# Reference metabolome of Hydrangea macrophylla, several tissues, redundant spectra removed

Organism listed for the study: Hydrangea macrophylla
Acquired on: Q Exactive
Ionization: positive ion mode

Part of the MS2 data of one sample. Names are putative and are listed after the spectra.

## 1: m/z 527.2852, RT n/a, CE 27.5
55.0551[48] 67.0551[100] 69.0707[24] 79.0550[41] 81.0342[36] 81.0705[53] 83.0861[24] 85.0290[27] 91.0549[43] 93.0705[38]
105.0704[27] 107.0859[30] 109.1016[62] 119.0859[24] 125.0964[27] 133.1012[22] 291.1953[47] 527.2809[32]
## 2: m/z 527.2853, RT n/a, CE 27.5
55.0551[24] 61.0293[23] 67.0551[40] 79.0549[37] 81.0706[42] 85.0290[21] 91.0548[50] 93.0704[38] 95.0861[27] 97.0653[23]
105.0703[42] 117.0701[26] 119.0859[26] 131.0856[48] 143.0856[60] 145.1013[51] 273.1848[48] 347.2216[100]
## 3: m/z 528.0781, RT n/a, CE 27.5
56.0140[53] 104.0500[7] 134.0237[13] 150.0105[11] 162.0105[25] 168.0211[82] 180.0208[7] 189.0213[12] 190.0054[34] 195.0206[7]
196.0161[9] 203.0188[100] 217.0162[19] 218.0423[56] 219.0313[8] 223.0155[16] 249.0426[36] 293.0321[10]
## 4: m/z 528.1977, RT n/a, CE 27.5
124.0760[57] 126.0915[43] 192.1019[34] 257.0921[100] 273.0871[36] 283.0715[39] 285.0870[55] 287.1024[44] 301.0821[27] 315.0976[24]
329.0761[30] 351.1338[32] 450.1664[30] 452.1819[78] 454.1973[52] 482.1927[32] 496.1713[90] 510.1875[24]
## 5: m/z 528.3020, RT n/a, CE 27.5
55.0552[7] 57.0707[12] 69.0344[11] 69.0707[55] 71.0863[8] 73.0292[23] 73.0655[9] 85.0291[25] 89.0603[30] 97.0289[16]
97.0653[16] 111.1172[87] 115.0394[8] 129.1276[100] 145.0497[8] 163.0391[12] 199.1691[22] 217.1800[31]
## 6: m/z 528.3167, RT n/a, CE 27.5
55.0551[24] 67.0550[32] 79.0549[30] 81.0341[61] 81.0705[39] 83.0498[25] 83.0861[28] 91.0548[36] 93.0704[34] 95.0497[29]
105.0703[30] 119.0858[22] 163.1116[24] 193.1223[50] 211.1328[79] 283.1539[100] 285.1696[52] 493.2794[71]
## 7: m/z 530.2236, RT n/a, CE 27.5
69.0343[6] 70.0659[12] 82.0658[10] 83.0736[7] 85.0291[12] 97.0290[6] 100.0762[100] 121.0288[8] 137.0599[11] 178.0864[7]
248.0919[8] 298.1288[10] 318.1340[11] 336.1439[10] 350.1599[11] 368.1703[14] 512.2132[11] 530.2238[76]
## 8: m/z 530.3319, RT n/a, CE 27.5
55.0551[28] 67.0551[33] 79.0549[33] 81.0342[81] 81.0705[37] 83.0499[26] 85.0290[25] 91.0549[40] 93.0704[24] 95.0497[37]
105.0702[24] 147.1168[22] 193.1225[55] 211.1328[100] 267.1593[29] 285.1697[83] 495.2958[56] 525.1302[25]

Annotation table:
1 (527.2852): Composition C27H43O10+; not identified further.
Assigned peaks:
- 55.0551 C4H7+
- 67.0551 C5H7+
- 69.0707 C5H9+
- 79.0550 C6H7+
- 81.0342 C5H5O+
- 81.0705 C6H9+
- 83.0861 C6H11+
- 85.0290 C4H5O2+
- 91.0549 C7H7+
- 93.0705 C7H9+
- 105.0704 C8H9+
- 107.0859 C8H11+
- 109.1016 C8H13+
- 119.0859 C9H11+
- 125.0964 C8H13O+
- 133.1012 C10H13+
- 291.1953 C18H27O3+
- 527.2809 C27H43O10+ (precursor)
2 (527.2853): Composition C27H43O10+; not identified further.
Assigned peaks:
- 55.0551 C4H7+
- 61.0293 C2H5O2+
- 67.0551 C5H7+
- 79.0549 C6H7+
- 81.0706 C6H9+
- 85.0290 C4H5O2+
- 91.0548 C7H7+
- 93.0704 C7H9+
- 95.0861 C7H11+
- 97.0653 C6H9O+
- 105.0703 C8H9+
- 117.0701 C9H9+
- 119.0859 C9H11+
- 131.0856 C10H11+
- 143.0856 C11H11+
- 145.1013 C11H13+
- 273.1848 C18H25O2+
- 347.2216 C21H31O4+ (loss of C6H12O6)
3 (528.0781): Level 2: Indoxacarb | C22H17ClF3N3O7 | [M+H]+ | FC(F)(F)Oc1ccc(N(C(=O)OC)C(=O)N2COC3(C(=O)OC)Cc4cc(Cl)ccc4C3=N2)cc1.
Assigned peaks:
- 56.0140 C2H2NO+
- 249.0426 C12H10ClN2O2+
4 (528.1977): C26H30N3O9+; most likely C26H29N3O9 as [M+H]+. No structure assigned.
Assigned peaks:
- 124.0760 C7H10NO+
- 126.0915 C7H12NO+
- 192.1019 C11H14NO2+
- 257.0921 C14H13N2O3+
- 273.0871 C14H13N2O4+
- 283.0715 C15H11N2O4+
- 285.0870 C15H13N2O4+
- 287.1024 C15H15N2O4+
- 301.0821 C15H13N2O5+
- 315.0976 C16H15N2O5+
- 351.1338 C20H19N2O4+ (loss of C6H11NO5)
- 450.1664 C24H24N3O6+ (loss of C2H6O3)
- 452.1819 C24H26N3O6+ (loss of C2H4O3)
- 454.1973 C24H28N3O6+ (loss of C2H2O3)
- 482.1927 C25H28N3O7+ (loss of CH2O2)
- 496.1713 C25H26N3O8+ (loss of CH4O)
- 510.1875 C26H28N3O8+ (loss of H2O)
5 (528.3020): C23H46NO12+; most likely C23H42O12 as [M+NH4]+. No structure assigned.
Assigned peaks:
- 55.0552 C4H7+
- 57.0707 C4H9+
- 69.0344 C4H5O+
- 69.0707 C5H9+
- 71.0863 C5H11+
- 73.0292 C3H5O2+
- 73.0655 C4H9O+
- 85.0291 C4H5O2+
- 89.0603 C4H9O2+
- 97.0289 C5H5O2+
- 97.0653 C6H9O+
- 111.1172 C8H15+
- 115.0394 C5H7O3+
- 129.1276 C8H17O+
- 145.0497 C6H9O4+
- 163.0391 C9H7O3+
- 199.1691 C12H23O2+
- 217.1800 C12H25O3+
6 (528.3167): C27H46NO9+; most likely C27H42O9 as [M+NH4]+. No structure assigned.
Assigned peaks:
- 55.0551 C4H7+
- 67.0550 C5H7+
- 79.0549 C6H7+
- 81.0341 C5H5O+
- 81.0705 C6H9+
- 83.0498 C5H7O+
- 83.0861 C6H11+
- 91.0548 C7H7+
- 93.0704 C7H9+
- 95.0497 C6H7O+
- 105.0703 C8H9+
- 119.0858 C9H11+
- 163.1116 C11H15O+
- 193.1223 C12H17O2+
- 211.1328 C12H19O3+
- 283.1539 C15H23O5+
- 285.1696 C15H25O5+
- 493.2794 C27H41O8+ (loss of H2O + NH3)
7 (530.2236): Ion formula probably C24H36NO12+.
Assigned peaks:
- 69.0343 C4H5O+
- 70.0659 C4H8N+
- 82.0658 C5H8N+
- 85.0291 C4H5O2+
- 97.0290 C5H5O2+
- 100.0762 C5H10NO+
- 121.0288 C7H5O2+
- 137.0599 C8H9O2+
- 178.0864 C10H12NO2+
- 248.0919 C13H14NO4+
- 298.1288 C14H20NO6+
- 318.1340 C17H20NO5+
- 350.1599 C18H24NO6+ (loss of C6H12O6)
- 368.1703 C18H26NO7+ (loss of C6H10O5)
- 512.2132 C24H34NO11+ (loss of H2O)
- 530.2238 C24H36NO12+ (precursor)
8 (530.3319): C27H48NO9+; most likely C27H44O9 as [M+NH4]+. No structure assigned.
Assigned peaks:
- 55.0551 C4H7+
- 67.0551 C5H7+
- 79.0549 C6H7+
- 81.0342 C5H5O+
- 81.0705 C6H9+
- 83.0499 C5H7O+
- 85.0290 C4H5O2+
- 91.0549 C7H7+
- 93.0704 C7H9+
- 95.0497 C6H7O+
- 105.0702 C8H9+
- 147.1168 C11H15+
- 193.1225 C12H17O2+
- 211.1328 C12H19O3+
- 267.1593 C15H23O4+
- 285.1697 C15H25O5+
- 495.2958 C27H43O8+ (loss of H2O + NH3)
